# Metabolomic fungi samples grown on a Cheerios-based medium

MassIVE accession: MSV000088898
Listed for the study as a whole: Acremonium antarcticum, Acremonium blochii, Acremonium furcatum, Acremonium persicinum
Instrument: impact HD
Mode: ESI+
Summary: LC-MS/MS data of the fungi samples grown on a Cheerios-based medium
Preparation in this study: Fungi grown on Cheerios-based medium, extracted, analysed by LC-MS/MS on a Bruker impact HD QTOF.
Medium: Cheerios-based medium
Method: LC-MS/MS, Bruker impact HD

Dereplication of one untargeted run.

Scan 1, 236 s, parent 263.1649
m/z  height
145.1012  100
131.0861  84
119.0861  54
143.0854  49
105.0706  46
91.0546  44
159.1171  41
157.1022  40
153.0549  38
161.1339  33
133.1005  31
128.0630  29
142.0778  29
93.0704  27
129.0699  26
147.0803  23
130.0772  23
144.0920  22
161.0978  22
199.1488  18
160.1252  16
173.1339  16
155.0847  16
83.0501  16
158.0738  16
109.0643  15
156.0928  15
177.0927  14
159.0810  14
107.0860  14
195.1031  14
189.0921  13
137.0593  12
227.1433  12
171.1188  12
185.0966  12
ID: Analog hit: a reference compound | CC1C(=O)CC2C3CCC(C(=O)O)C12CC3(C)CO | [M+H-H2O]+ | delta +14.0157 | +CH2. That gives C16H23O3+. The formula is firmer than the structure.
Annotated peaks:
227.1433 C16H19O+ loss of 2 H2O
199.1488 C15H19+ loss of CH2O2 + H2O
189.0921 C12H13O2+ loss of C4H10O
185.0966 C13H13O+ loss of C3H10O2
173.1339 C13H17+ loss of C3H6O3
161.1339 C12H17+
161.0978 C11H13O+
159.1171 C12H15+
157.1022 C12H13+
147.0803 C10H11O+
145.1012 C11H13+
143.0854 C11H11+
133.1005 C10H13+
131.0861 C10H11+
129.0699 C10H9+
119.0861 C9H11+
107.0860 C8H11+
105.0706 C8H9+
93.0704 C7H9+
91.0546 C7H7+

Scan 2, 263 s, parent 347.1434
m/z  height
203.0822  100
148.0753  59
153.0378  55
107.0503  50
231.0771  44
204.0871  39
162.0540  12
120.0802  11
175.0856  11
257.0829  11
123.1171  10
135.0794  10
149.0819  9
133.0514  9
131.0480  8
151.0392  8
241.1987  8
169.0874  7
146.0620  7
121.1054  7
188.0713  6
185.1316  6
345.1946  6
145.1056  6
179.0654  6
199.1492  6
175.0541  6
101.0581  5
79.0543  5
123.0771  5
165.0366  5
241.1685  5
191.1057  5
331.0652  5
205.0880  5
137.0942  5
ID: Ion C18H23N2O3S+, likely [M+H]+ of C18H22N2O3S; structure open. Class: Carboxylic acids and derivatives. Estimated probability 0.93.
Ranked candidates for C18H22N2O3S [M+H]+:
CSC1NC(=O)C(=Cc2ccc(OCC=C(C)C)cc2)N(C)C1=O (in silico): 0.09
CSC1C(=O)NC(=Cc2ccc(OCC=C(C)C)cc2)C(=O)N1C (in silico): 0.03
something else: 0.88
Annotated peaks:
231.0771 C12H11N2O3+
203.0822 C11H11N2O2+
199.1492 C15H19+
191.1057 C12H15O2+
188.0713 C11H10NO2+
185.1316 C14H17+
179.0654 C9H11N2S+
169.0874 C9H13O3+
165.0366 C9H9OS+
153.0378 C8H9OS+
151.0392 C8H7O3+
148.0753 C9H10NO+
145.1056 C8H17S+
123.1171 C9H15+
120.0802 C8H10N+
107.0503 C7H7O+
79.0543 C6H7+

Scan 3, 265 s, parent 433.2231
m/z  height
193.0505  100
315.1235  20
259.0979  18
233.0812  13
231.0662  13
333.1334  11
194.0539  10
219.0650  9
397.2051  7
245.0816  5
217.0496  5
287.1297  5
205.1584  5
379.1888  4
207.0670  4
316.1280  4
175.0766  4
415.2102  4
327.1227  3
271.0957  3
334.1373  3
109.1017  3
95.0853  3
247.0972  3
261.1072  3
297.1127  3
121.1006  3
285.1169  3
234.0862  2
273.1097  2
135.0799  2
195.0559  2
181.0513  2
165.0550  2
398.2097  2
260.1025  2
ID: Ion C24H33O7+, likely [M+H]+ of C24H32O7; structure open. Estimated probability 0.96.
Annotated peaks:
397.2051 C24H29O5+ loss of 2 H2O
379.1888 C24H27O4+ loss of 3 H2O
333.1334 C18H21O6+
315.1235 C18H19O5+
287.1297 C17H19O4+
259.0979 C15H15O4+
245.0816 C14H13O4+
233.0812 C13H13O4+
231.0662 C13H11O4+
219.0650 C12H11O4+
217.0496 C12H9O4+
207.0670 C11H11O4+
205.1584 C14H21O+
193.0505 C10H9O4+

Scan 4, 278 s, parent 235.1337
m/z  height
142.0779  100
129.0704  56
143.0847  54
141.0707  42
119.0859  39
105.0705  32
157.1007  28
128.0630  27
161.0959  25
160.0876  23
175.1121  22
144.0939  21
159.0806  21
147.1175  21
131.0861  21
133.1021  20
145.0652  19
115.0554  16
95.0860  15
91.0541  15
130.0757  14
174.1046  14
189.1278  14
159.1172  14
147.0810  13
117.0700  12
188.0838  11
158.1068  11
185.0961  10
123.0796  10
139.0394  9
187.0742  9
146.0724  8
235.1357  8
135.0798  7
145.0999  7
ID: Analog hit: Aerugidiol | CC1=CC(=O)C(=C(C)C)CC2C(C)(O)CCC12O | [M+H-H2O]+ | delta +1.9793 | +O -CH2. Ion formula C14H19O3+. Treat the relationship as a lead only.
Annotated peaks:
235.1357 C14H19O3+ (precursor)
189.1278 C13H17O+ loss of CH2O2
175.1121 C12H15O+ loss of C2H4O2
161.0959 C11H13O+ loss of C3H6O2
159.0806 C11H11O+ loss of C3H8O2
157.1007 C12H13+ loss of C2H6O3
147.1175 C11H15+ loss of C3H4O3
147.0810 C10H11O+ loss of C4H8O2
145.0652 C10H9O+ loss of C4H10O2
143.0847 C11H11+ loss of C3H8O3
141.0707 C11H9+ loss of C3H10O3
135.0798 C9H11O+
133.1021 C10H13+
131.0861 C10H11+
129.0704 C10H9+
119.0859 C9H11+
117.0700 C9H9+
115.0554 C9H7+
105.0705 C8H9+
95.0860 C7H11+
91.0541 C7H7+

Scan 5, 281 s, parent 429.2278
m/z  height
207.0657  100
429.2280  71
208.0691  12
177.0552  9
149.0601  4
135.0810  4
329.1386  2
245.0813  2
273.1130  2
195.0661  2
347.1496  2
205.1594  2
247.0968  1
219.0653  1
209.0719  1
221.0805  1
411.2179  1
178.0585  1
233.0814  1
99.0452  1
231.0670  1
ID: The ion is C25H33O6+. Estimated probability 0.99.
Annotated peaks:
429.2280 C25H33O6+ (precursor)
207.0657 C11H11O4+
177.0552 C10H9O3+
149.0601 C9H9O2+

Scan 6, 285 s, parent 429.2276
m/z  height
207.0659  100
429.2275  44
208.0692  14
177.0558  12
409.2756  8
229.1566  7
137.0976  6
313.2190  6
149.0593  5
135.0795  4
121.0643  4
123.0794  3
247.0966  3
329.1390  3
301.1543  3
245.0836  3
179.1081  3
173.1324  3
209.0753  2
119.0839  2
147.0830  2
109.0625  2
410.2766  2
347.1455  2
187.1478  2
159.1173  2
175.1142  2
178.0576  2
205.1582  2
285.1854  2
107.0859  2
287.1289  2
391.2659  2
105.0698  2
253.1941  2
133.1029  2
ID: Ion C25H33O6+, likely [M+H]+ of C25H32O6; structure open. Estimated probability 0.90.
Annotated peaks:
429.2275 C25H33O6+ (precursor)
313.2190 C21H29O2+
207.0659 C11H11O4+
177.0558 C10H9O3+
149.0593 C9H9O2+
137.0976 C9H13O+
135.0795 C9H11O+

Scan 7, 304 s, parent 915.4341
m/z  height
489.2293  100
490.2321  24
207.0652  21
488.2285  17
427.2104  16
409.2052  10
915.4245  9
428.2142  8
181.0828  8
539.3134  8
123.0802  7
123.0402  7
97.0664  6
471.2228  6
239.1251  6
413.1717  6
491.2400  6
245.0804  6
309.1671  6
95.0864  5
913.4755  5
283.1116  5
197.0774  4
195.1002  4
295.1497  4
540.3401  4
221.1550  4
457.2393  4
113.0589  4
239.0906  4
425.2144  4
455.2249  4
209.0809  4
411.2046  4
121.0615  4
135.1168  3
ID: No annotation.

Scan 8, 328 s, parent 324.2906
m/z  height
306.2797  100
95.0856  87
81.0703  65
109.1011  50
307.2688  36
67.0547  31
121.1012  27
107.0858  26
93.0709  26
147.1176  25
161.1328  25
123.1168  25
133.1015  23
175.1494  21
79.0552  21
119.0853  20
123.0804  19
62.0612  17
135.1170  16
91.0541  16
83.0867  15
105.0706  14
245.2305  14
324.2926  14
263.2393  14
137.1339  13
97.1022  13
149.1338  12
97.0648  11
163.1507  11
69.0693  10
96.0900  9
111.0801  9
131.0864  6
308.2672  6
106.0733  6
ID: The ion is C20H38NO2+. Estimated probability 1.00.
Annotated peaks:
324.2926 C20H38NO2+ (precursor)
306.2797 C20H36NO+ loss of H2O
263.2393 C18H31O+ loss of C2H7NO
175.1494 C13H19+
161.1328 C12H17+
149.1338 C11H17+
147.1176 C11H15+
137.1339 C10H17+
135.1170 C10H15+
133.1015 C10H13+
131.0864 C10H11+
123.1168 C9H15+
121.1012 C9H13+
119.0853 C9H11+
111.0801 C7H11O+
109.1011 C8H13+
107.0858 C8H11+
105.0706 C8H9+
97.1022 C7H13+
97.0648 C6H9O+
95.0856 C7H11+
93.0709 C7H9+
91.0541 C7H7+
83.0867 C6H11+
81.0703 C6H9+
79.0552 C6H7+
69.0693 C5H9+
67.0547 C5H7+
62.0612 C2H8NO+

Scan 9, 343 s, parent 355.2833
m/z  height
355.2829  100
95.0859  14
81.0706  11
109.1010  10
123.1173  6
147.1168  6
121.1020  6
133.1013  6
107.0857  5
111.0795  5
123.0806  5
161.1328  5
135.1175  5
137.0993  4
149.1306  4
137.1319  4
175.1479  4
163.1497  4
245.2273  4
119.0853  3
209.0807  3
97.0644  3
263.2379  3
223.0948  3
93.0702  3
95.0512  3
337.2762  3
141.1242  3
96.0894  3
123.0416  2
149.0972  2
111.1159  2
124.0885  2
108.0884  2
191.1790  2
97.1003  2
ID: The ion is C21H39O4+. Estimated probability 1.00.
Annotated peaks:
355.2829 C21H39O4+ (precursor)
337.2762 C21H37O3+ loss of H2O
263.2379 C18H31O+ loss of C3H8O3
245.2273 C18H29+
191.1790 C14H23+
175.1479 C13H19+
163.1497 C12H19+
161.1328 C12H17+
149.0972 C10H13O+
147.1168 C11H15+
137.1319 C10H17+
135.1175 C10H15+
133.1013 C10H13+
123.1173 C9H15+
121.1020 C9H13+
119.0853 C9H11+
111.1159 C8H15+
111.0795 C7H11O+
109.1010 C8H13+
107.0857 C8H11+
97.1003 C7H13+
97.0644 C6H9O+
95.0859 C7H11+
93.0702 C7H9+
81.0706 C6H9+

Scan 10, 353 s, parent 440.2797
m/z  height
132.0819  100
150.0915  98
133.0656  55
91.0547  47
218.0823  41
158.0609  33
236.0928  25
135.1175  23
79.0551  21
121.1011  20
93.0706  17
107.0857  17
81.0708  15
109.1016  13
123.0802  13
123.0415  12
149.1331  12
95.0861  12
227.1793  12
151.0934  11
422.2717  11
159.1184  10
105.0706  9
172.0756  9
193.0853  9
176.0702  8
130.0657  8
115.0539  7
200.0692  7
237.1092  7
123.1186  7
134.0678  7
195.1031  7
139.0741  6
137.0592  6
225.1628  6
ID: Formula C27H37NO4 ([M+H]+), rings plus double bonds: 10. No structure assigned.
Annotated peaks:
422.2717 C27H36NO3+ loss of H2O
236.0928 C12H14NO4+
227.1793 C17H23+
225.1628 C17H21+
218.0823 C12H12NO3+
195.1031 C11H15O3+
193.0853 C11H13O3+
176.0702 C10H10NO2+
172.0756 C11H10NO+
159.1184 C12H15+
158.0609 C10H8NO+
150.0915 C9H12NO+
149.1331 C11H17+
135.1175 C10H15+
133.0656 C9H9O+
132.0819 C9H10N+
130.0657 C9H8N+
121.1011 C9H13+
115.0539 C9H7+
109.1016 C8H13+
107.0857 C8H11+
105.0706 C8H9+
95.0861 C7H11+
93.0706 C7H9+
91.0547 C7H7+
81.0708 C6H9+
79.0551 C6H7+

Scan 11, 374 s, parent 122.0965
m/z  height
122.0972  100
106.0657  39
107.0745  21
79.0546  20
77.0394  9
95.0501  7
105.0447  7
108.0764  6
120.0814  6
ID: Ion C8H12N+, likely [M+H]+ of C8H11N; structure open. Class: Pyridines and derivatives. Estimated probability 1.00.
Ranked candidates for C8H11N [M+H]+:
2,4,6-Trimethylpyridine, Cc1cc(C)nc(C)c1: 0.38
2,3,6-trimethylpyridine, Cc1ccc(C)c(C)n1: 0.04
something else: 0.58
Annotated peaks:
122.0972 C8H12N+ (precursor)
106.0657 C7H8N+ loss of CH4
79.0546 C6H7+ loss of C2H5N
77.0394 C6H5+ loss of C2H7N

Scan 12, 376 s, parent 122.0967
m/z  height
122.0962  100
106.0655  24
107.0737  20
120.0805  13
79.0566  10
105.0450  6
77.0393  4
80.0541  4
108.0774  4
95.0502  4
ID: Ion C8H12N+, likely [M+H]+ of C8H11N; structure open. Class: Pyridines and derivatives. Estimated probability 1.00.
Ranked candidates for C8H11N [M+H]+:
2,4,6-Trimethylpyridine, Cc1cc(C)nc(C)c1: 0.38
2,3,6-trimethylpyridine, Cc1ccc(C)c(C)n1: 0.04
something else: 0.58
Annotated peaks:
122.0962 C8H12N+ (precursor)
106.0655 C7H8N+ loss of CH4
77.0393 C6H5+ loss of C2H7N

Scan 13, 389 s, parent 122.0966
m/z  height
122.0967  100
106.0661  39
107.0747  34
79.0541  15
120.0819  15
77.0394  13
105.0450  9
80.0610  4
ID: Ion C8H12N+, likely [M+H]+ of C8H11N; structure open. Class: Pyridines and derivatives. Estimated probability 1.00.
Ranked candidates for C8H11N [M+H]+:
2,4,6-Trimethylpyridine, Cc1cc(C)nc(C)c1: 0.38
2,3,6-trimethylpyridine, Cc1ccc(C)c(C)n1: 0.04
something else: 0.58
Annotated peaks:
122.0967 C8H12N+ (precursor)
106.0661 C7H8N+ loss of CH4
79.0541 C6H7+ loss of C2H5N
77.0394 C6H5+ loss of C2H7N

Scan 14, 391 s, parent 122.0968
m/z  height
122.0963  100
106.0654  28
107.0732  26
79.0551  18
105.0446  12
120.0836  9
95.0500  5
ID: Ion C8H12N+, likely [M+H]+ of C8H11N; structure open. Class: Pyridines and derivatives. Estimated probability 0.99.
Ranked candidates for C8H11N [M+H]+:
2,4,6-Trimethylpyridine, Cc1cc(C)nc(C)c1: 0.38
2,3,6-trimethylpyridine, Cc1ccc(C)c(C)n1: 0.04
something else: 0.58
Annotated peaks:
122.0963 C8H12N+ (precursor)
106.0654 C7H8N+ loss of CH4
79.0551 C6H7+ loss of C2H5N

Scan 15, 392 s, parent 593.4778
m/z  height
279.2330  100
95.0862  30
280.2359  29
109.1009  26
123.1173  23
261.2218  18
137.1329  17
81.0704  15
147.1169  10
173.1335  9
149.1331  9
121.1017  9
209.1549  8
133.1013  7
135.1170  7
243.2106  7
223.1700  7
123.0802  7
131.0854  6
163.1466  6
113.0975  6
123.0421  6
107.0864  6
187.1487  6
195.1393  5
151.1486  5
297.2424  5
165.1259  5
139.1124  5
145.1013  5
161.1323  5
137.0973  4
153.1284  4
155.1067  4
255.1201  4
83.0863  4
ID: The ion is C36H65O6+. Class: Fatty Acyls. Estimated probability 1.00.
Annotated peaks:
297.2424 C18H33O3+
279.2330 C18H31O2+
261.2218 C18H29O+
243.2106 C18H27+
223.1700 C14H23O2+
209.1549 C13H21O2+
195.1393 C12H19O2+
187.1487 C14H19+
173.1335 C13H17+
161.1323 C12H17+
153.1284 C10H17O+
151.1486 C11H19+
149.1331 C11H17+
147.1169 C11H15+
145.1013 C11H13+
139.1124 C9H15O+
137.1329 C10H17+
137.0973 C9H13O+
135.1170 C10H15+
133.1013 C10H13+
131.0854 C10H11+
123.1173 C9H15+
121.1017 C9H13+
113.0975 C7H13O+
109.1009 C8H13+
107.0864 C8H11+
95.0862 C7H11+
81.0704 C6H9+

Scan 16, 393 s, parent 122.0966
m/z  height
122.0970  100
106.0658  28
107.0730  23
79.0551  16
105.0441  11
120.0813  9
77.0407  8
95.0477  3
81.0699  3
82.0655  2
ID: The ion is C8H12N+. Class: Pyridines and derivatives. Estimated probability 1.00.
Annotated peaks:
122.0970 C8H12N+ (precursor)
106.0658 C7H8N+ loss of CH4
82.0655 C5H8N+ loss of C3H4
81.0699 C6H9+ loss of C2H3N
79.0551 C6H7+ loss of C2H5N

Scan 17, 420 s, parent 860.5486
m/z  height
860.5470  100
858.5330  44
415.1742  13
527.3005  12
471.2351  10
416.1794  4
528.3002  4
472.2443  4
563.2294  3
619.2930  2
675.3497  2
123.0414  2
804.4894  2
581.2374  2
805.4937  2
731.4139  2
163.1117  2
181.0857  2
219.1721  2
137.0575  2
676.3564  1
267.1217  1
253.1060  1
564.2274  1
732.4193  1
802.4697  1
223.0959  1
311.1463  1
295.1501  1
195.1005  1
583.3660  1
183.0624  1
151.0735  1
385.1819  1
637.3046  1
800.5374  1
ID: No confident match or formula.

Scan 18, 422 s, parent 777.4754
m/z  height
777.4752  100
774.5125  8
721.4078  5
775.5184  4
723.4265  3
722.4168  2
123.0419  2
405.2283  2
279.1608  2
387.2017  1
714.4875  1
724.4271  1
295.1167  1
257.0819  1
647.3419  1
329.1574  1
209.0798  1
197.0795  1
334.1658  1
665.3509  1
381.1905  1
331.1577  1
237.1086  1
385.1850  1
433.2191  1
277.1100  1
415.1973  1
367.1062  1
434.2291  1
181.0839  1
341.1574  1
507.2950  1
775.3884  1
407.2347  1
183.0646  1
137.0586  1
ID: Unassigned.
